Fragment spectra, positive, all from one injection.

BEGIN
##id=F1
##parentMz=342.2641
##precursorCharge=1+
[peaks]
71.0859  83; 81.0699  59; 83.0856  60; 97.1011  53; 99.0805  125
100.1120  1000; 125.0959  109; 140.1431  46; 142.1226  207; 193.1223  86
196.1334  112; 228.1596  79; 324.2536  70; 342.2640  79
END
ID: Fragment formulas: 142.1226 C8H16NO+, 100.1120 C6H14N+. The ion is C19H36NO4+. Retention 283 s.

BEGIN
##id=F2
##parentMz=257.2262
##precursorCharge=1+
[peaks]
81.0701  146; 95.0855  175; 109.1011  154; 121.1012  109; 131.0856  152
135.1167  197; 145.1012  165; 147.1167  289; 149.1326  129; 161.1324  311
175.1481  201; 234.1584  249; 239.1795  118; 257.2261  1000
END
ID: Fragment formulas: 175.1481 C13H19+, 161.1324 C12H17+. The ion is C19H29+. Retention 284 s.
Structure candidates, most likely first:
Androstane-3,17-diol, CC12CCC3C(CCC4CC(O)CCC43C)C1CCC2O as [M+H-2H2O]+ 0.48
Androstenol, CC12C=CCC1C1CCC3CC(O)CCC3(C)C1CC2 as [M+H-H2O]+ 0.04
(5alpha)-androstan-17-one, CC12CCC3C(CCC4CCCCC43C)C1CCC2=O as [M+H-H2O]+ 0.04
other 0.44

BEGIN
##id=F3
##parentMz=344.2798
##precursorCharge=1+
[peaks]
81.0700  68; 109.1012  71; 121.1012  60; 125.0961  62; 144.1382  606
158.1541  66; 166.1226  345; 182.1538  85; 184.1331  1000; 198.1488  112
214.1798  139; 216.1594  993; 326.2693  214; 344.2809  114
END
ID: The ion is C19H38NO4+. Retention 284 s.

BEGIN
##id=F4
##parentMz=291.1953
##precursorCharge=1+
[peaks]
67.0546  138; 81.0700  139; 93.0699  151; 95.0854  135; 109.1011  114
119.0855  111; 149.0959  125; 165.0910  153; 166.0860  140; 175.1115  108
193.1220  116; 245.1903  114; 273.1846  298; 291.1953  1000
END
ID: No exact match. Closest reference: FA 18:4 ([M+H]+ 277.2162), shifted by +13.9793 (+O -H2). Formula C18H26O3, [M+H]+. The link is tentative. Retention 285 s.

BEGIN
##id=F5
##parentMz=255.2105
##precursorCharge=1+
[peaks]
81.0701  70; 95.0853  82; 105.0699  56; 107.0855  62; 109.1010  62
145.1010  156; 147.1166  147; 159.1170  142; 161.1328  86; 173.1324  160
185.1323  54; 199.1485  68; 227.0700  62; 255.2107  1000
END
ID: Peaks explained: 173.1324 C13H17+, 159.1170 C12H15+, 145.1010 C11H13+. The ion is C19H27+. Class: Steroids and steroid derivatives. Retention 286 s.

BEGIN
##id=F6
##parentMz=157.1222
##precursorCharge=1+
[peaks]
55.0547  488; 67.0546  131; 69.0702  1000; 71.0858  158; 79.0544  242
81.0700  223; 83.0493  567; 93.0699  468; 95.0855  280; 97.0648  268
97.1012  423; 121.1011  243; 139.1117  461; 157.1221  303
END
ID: Ion C9H17O2+, likely [M+H]+ of C9H16O2; structure open. Class: Lactones. Retention 286 s.
Structure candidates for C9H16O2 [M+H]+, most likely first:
Hept-trans-2-en-1-yl acetate, CCCCC=CCOC(C)=O 0.07
hex-2-en-1-yl propanoate, CCCC=CCOC(=O)CC 0.06
Delta-nonalactone, CCCCC1CCCC(=O)O1 0.04
Allyl hexanoate, C=CCOC(=O)CCCCC 0.03
other 0.80

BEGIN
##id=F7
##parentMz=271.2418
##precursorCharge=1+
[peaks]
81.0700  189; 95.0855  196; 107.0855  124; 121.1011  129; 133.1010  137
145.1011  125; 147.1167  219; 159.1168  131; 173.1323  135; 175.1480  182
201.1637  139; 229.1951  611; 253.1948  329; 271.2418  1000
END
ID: The ion is C20H31+. Retention 287 s.

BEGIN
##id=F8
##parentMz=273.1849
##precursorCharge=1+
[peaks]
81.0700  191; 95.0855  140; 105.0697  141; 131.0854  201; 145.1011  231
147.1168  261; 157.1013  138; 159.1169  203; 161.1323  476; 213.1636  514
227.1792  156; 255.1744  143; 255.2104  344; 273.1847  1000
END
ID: Main product ions: 213.1636 C16H21+, 161.1323 C12H17+, 159.1169 C12H15+, 145.1011 C11H13+, 131.0854 C10H11+, 81.0700 C6H9+. The ion is C18H25O2+. Retention 287 s.

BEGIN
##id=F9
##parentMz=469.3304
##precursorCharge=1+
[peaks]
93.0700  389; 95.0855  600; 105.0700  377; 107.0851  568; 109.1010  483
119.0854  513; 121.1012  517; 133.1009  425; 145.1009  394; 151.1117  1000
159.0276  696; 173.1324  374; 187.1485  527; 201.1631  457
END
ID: The ion is C30H45O4+. Class: Prenol lipids. Retention 288 s.
Structure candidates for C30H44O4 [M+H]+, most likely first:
Liquidambaric lactone, CC1(C)CCC23CCC4(C)C5(C)CCC6C(C)(C)C(=O)CCC6(C)C5C5OC5C4(OC2=O)C3C1 0.06
C=C(C1CC=C(C)C(=O)O1)C1CCC2(C)C1CCC1C34CCC(O)(OC3)C(C)(C)C4CCC12C 0.05
other 0.89

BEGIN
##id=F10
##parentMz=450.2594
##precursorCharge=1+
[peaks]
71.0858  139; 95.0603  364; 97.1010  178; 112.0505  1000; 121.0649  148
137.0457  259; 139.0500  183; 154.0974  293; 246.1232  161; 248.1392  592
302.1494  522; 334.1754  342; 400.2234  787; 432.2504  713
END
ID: Not annotated. Retention 289 s.

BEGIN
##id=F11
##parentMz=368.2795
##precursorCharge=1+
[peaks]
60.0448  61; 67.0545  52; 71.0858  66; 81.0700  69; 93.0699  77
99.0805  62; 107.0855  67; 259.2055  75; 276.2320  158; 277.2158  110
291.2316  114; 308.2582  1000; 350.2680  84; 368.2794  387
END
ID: The ion is C21H38NO4+. Retention 290 s.

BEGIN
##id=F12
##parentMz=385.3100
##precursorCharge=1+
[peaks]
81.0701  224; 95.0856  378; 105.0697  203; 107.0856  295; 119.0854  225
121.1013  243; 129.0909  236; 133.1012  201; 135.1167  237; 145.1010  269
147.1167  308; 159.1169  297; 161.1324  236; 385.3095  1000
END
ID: The ion is C26H41O2+. Class: Steroids and steroid derivatives. Retention 291 s.

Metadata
Source given for the study: environmental samples
Instrument: Q Exactive
Study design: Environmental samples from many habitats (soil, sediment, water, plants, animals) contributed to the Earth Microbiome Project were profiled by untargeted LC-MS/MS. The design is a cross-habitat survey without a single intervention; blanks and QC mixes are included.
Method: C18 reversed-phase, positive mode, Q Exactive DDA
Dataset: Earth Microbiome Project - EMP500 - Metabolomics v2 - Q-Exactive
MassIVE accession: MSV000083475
